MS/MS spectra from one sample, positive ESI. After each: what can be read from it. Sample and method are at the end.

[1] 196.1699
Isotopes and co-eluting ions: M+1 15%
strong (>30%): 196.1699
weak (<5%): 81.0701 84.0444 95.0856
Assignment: Composition C12H22NO+; not identified further. Observed at 278 s. Collision energy 30.
Peaks:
  81.0701 C6H9+
  84.0444 C4H6NO+
  95.0856 C7H11+
  196.1699 C12H22NO+ (precursor)

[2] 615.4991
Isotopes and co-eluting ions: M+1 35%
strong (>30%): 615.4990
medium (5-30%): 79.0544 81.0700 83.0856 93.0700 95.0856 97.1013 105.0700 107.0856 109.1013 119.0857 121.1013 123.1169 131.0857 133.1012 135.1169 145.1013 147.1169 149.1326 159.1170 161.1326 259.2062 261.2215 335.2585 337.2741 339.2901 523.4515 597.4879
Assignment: Composition C39H67O5+; not identified further. Observed at 278 s. Collision energy 30.
Peaks:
  79.0544 C6H7+
  81.0700 C6H9+
  83.0856 C6H11+
  93.0700 C7H9+
  95.0856 C7H11+
  97.1013 C7H13+
  105.0700 C8H9+
  107.0856 C8H11+
  109.1013 C8H13+
  119.0857 C9H11+
  131.0857 C10H11+
  133.1012 C10H13+
  145.1013 C11H13+
  147.1169 C11H15+
  149.1326 C11H17+
  159.1170 C12H15+
  161.1326 C12H17+
  259.2062 C18H27O+
  261.2215 C18H29O+
  335.2585 C21H35O3+
  337.2741 C21H37O3+
  339.2901 C21H39O3+
  523.4515 C36H59O2+ (C3H8O3 lost)
  597.4879 C39H65O4+ (H2O lost)
  615.4990 C39H67O5+ (precursor)

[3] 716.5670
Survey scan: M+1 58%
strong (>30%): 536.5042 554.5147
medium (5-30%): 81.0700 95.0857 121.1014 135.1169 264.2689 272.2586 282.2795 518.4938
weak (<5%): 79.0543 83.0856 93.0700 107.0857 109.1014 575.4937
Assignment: Composition C40H78NO9+; not identified further. Observed at 277 s. Collision energy 30.
Peaks:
  81.0700 C6H9+
  93.0700 C7H9+
  95.0857 C7H11+
  264.2689 C18H34N+
  272.2586 C16H34NO2+
  282.2795 C18H36NO+
  518.4938 C34H64NO2+
  536.5042 C34H66NO3+
  554.5147 C34H68NO4+

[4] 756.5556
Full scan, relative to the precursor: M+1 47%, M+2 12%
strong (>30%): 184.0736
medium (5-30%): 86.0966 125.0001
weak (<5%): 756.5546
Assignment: Ion C42H79NO8P+, likely [M+H]+ of C42H78NO8P; structure open. Observed at 277 s. Collision energy 30.
Peaks:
  86.0966 C5H12N+
  125.0001 C2H6O4P+
  184.0736 C5H15NO4P+
  756.5546 C42H79NO8P+ (precursor)

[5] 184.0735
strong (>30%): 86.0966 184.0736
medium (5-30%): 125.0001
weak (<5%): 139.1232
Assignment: Composition C5H15NO4P+; not identified further. Observed at 277 s. Collision energy 30.
Peaks:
  86.0966 C5H12N+ (H3PO4 lost)
  125.0001 C2H6O4P+ (C3H9N lost)
  184.0736 C5H15NO4P+ (precursor)

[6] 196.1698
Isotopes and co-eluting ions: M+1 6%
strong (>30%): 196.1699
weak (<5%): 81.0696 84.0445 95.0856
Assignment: Composition C12H22NO+; not identified further. Observed at 276 s. Collision energy 30.
Peaks:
  81.0696 C6H9+
  84.0445 C4H6NO+
  95.0856 C7H11+
  196.1699 C12H22NO+ (precursor)

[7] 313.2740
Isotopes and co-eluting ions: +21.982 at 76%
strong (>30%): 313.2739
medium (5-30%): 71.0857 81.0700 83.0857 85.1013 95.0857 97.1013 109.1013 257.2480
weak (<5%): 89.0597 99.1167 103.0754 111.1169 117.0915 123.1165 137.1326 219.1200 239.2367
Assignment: Composition C19H37O3+; not identified further. Observed at 275 s. Collision energy 30.
Peaks:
  71.0857 C5H11+
  81.0700 C6H9+
  83.0857 C6H11+
  85.1013 C6H13+
  95.0857 C7H11+
  97.1013 C7H13+
  103.0754 C5H11O2+
  109.1013 C8H13+
  111.1169 C8H15+
  137.1326 C10H17+
  239.2367 C16H31O+ (C3H6O2 lost)
  257.2480 C16H33O2+ (C3H4O lost)
  313.2739 C19H37O3+ (precursor)

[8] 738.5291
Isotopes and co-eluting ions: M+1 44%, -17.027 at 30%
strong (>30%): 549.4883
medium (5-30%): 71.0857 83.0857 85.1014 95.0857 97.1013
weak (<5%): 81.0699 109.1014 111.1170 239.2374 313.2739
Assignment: [M+NH4]+ of PG 32:1, C38H73O10P (rule-based lipid annotation). Observed at 279 s. Collision energy 30.
Peaks:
  71.0857 C5H11+
  81.0699 C6H9+
  83.0857 C6H11+
  85.1014 C6H13+
  95.0857 C7H11+
  97.1013 C7H13+
  109.1014 C8H13+
  111.1170 C8H15+
  239.2374 C16H31O+
  549.4883 C35H65O4+

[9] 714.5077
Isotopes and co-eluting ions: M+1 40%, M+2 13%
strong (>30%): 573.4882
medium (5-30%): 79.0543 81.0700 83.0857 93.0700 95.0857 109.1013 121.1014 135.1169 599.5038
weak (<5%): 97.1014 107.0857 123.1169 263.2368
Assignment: Lipid: PE 34:3 (C39H72NO8P, [M+H]+). Observed at 280 s. Collision energy 30.
Peaks:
  79.0543 C6H7+
  81.0700 C6H9+
  83.0857 C6H11+
  93.0700 C7H9+
  95.0857 C7H11+
  107.0857 C8H11+
  109.1013 C8H13+
  573.4882 C37H65O4+

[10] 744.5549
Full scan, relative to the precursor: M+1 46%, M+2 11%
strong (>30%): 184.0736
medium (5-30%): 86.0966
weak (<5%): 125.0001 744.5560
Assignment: Ion C41H79NO8P+, likely [M+H]+ of C41H78NO8P; structure open. Observed at 280 s. Collision energy 30.
Peaks:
  86.0966 C5H12N+
  125.0001 C2H6O4P+
  184.0736 C5H15NO4P+
  744.5560 C41H79NO8P+ (precursor)

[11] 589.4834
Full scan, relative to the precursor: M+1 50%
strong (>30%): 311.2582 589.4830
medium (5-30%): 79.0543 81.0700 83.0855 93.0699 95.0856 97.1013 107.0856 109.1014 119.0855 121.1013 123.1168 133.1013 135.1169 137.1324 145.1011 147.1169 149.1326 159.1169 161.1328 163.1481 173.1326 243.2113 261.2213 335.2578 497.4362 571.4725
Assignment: Composition C37H65O5+; not identified further. Observed at 275 s. Collision energy 30.
Peaks:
  79.0543 C6H7+
  81.0700 C6H9+
  83.0855 C6H11+
  93.0699 C7H9+
  95.0856 C7H11+
  97.1013 C7H13+
  107.0856 C8H11+
  109.1014 C8H13+
  119.0855 C9H11+
  133.1013 C10H13+
  137.1324 C10H17+
  145.1011 C11H13+
  147.1169 C11H15+
  149.1326 C11H17+
  159.1169 C12H15+
  161.1328 C12H17+
  163.1481 C12H19+
  173.1326 C13H17+
  243.2113 C18H27+
  261.2213 C18H29O+
  311.2582 C19H35O3+
  335.2578 C21H35O3+
  497.4362 C34H57O2+ (C3H8O3 lost)
  571.4725 C37H63O4+ (H2O lost)
  589.4830 C37H65O5+ (precursor)

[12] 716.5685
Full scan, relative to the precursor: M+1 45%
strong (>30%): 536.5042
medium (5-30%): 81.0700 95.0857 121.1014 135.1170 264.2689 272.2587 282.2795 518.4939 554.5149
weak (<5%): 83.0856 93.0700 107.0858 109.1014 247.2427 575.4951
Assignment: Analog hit: HexCer 34:0;O4 | [M+H]+ | delta -18.0106 | -H2O. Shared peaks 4, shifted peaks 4. That gives C40H78NO9+. The scaffold is a hypothesis. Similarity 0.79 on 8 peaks. Observed at 280 s. Collision energy 30.
Peaks:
  247.2427 C18H31+
  264.2689 C18H34N+
  272.2587 C16H34NO2+
  282.2795 C18H36NO+
  518.4939 C34H64NO2+
  536.5042 C34H66NO3+

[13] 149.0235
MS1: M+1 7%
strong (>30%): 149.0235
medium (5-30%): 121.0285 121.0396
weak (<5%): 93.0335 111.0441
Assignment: Composition C8H5O3+; not identified further. Observed at 281 s. Collision energy 30.
Peaks:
  93.0335 C6H5O+ (C2O2 lost)
  121.0285 C7H5O2+ (CO lost)
  149.0235 C8H5O3+ (precursor)

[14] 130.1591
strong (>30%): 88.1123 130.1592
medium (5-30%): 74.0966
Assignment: Composition C8H20N+; not identified further. Observed at 277 s. Collision energy 30.
Peaks:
  74.0966 C4H12N+ (C4H8 lost)
  88.1123 C5H14N+ (C3H6 lost)
  130.1592 C8H20N+ (precursor)

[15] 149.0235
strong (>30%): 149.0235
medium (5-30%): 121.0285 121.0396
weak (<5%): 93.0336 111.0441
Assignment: Composition C8H5O3+; not identified further. Observed at 276 s. Collision energy 30.
Peaks:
  93.0336 C6H5O+ (C2O2 lost)
  121.0285 C7H5O2+ (CO lost)
  149.0235 C8H5O3+ (precursor)

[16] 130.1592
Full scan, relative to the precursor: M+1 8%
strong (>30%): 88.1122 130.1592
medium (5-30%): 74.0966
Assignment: Composition C8H20N+; not identified further. Class: Organonitrogen compounds. Observed at 279 s. Collision energy 30.
Peaks:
  74.0966 C4H12N+ (C4H8 lost)
  88.1122 C5H14N+ (C3H6 lost)
  130.1592 C8H20N+ (precursor)

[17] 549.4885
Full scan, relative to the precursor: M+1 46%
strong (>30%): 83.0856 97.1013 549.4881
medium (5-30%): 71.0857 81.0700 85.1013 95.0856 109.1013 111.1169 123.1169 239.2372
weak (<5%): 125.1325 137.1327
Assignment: Composition C35H65O4+; not identified further. Observed at 279 s. Collision energy 30.
Peaks:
  71.0857 C5H11+
  81.0700 C6H9+
  83.0856 C6H11+
  85.1013 C6H13+
  95.0856 C7H11+
  97.1013 C7H13+
  109.1013 C8H13+
  111.1169 C8H15+
  125.1325 C9H17+
  137.1327 C10H17+
  239.2372 C16H31O+
  549.4881 C35H65O4+ (precursor)

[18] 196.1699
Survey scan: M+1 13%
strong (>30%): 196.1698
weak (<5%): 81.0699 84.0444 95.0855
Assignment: Composition C12H22NO+; not identified further. Observed at 281 s. Collision energy 30.
Peaks:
  81.0699 C6H9+
  84.0444 C4H6NO+
  95.0855 C7H11+
  196.1698 C12H22NO+ (precursor)

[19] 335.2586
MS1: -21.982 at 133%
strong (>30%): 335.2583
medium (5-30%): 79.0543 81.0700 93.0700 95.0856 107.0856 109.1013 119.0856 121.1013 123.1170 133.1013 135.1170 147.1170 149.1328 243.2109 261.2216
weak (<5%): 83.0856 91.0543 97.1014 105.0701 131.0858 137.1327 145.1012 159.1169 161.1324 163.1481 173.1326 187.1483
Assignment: Composition C21H35O3+; not identified further. Possibly formed in the source. Observed at 276 s. Collision energy 30.
Peaks:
  79.0543 C6H7+
  81.0700 C6H9+
  83.0856 C6H11+
  91.0543 C7H7+
  93.0700 C7H9+
  95.0856 C7H11+
  97.1014 C7H13+
  105.0701 C8H9+
  107.0856 C8H11+
  109.1013 C8H13+
  119.0856 C9H11+
  131.0858 C10H11+
  133.1013 C10H13+
  137.1327 C10H17+
  145.1012 C11H13+
  147.1170 C11H15+
  149.1328 C11H17+
  159.1169 C12H15+
  161.1324 C12H17+
  163.1481 C12H19+
  173.1326 C13H17+
  187.1483 C14H19+
  243.2109 C18H27+ (C3H8O3 lost)
  261.2216 C18H29O+ (C3H6O2 lost)
  335.2583 C21H35O3+ (precursor)

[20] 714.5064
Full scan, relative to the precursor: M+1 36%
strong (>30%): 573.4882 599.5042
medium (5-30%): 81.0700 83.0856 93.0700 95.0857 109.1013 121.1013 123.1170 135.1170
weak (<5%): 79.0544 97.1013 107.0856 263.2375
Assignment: Fragments are those of a phosphatidylethanolamine. Mass fits PE 34:3, C39H72NO8P, as [M+H]+. Observed at 277 s. Collision energy 30.
Peaks:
  79.0544 C6H7+
  81.0700 C6H9+
  83.0856 C6H11+
  93.0700 C7H9+
  95.0857 C7H11+
  97.1013 C7H13+
  107.0856 C8H11+
  109.1013 C8H13+
  263.2375 C18H31O+
  573.4882 C37H65O4+

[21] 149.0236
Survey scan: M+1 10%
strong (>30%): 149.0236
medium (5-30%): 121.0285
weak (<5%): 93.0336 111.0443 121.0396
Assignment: Composition C8H5O3+; not identified further. Possibly formed in the source. Observed at 279 s. Collision energy 30.
Peaks:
  93.0336 C6H5O+ (C2O2 lost)
  121.0285 C7H5O2+ (CO lost)
  149.0236 C8H5O3+ (precursor)

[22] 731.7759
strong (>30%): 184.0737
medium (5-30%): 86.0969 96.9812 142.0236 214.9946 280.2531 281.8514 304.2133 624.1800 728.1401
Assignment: Unassigned. Observed at 275 s. Collision energy 30.

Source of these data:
Sample origin: Arabidopsis thaliana
Mass spectrometer: Thermo Q Exactive HF hybrid Orbitrap
Material: plant tissue
Method: lipidomics, CSH C18, positive mode
Project: Arabidopsis Nit1 knockout metabolomics
